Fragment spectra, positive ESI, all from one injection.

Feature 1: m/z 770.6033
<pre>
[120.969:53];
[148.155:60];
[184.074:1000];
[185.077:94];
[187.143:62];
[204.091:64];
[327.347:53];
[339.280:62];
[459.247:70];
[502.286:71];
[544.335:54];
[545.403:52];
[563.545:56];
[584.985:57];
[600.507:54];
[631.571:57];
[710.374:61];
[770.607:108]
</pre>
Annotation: [M+H]+ of PC O-36:3, C44H84NO7P (rule-based lipid annotation). RT 6.9 min.
Peak assignments: 770.607 = precursor | 600.507 = C35H71NO4P+ | 459.247 = C23H40O7P+ | 184.074 = C5H15NO4P+ | 120.969 = C2H2O4P+

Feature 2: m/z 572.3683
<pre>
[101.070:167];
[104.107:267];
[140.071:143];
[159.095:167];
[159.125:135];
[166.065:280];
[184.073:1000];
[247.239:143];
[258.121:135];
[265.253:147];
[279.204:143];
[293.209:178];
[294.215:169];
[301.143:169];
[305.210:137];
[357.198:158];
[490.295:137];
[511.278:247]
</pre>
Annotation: LPC 22:4, C30H54NO7P, [M+H]+; lysophosphatidylcholine by its class-specific fragments. RT 7.0 min.
Peak assignments: 490.295 = C24H45NO7P+ | 305.210 = C19H29O3+ | 301.143 = C18H21O4+ | 293.209 = C18H29O3+ | 265.253 = C18H33O+ | 184.073 = C5H15NO4P+ | 166.065 = C12H8N+ | 140.071 = C7H10NO2+ | 104.107 = C5H14NO+

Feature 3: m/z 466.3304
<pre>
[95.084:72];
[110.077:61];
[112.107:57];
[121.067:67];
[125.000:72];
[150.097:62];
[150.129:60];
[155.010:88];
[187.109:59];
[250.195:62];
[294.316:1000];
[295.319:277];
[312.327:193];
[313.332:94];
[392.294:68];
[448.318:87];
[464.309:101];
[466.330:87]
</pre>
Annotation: Ion formula C23H49NO6P+; adduct and structure open. Class: Glycerophospholipids. (p = 0.98). RT 7.7 min.
Peak assignments: 466.330 = precursor | 448.318 = C23H47NO5P+ | 392.294 = C20H43NO4P+ | 312.327 = C20H42NO+ | 294.316 = C20H40N+ | 155.010 = C3H8O5P+ | 150.129 = C10H16N+ | 125.000 = C2H6O4P+

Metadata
Species named by the depositors: Pseudomonas aeruginosa group
Instrument: maXis
Health: cystic fibrosis
Material: sputum (uncultured)
Study: WinCF pH Experiments
MassIVE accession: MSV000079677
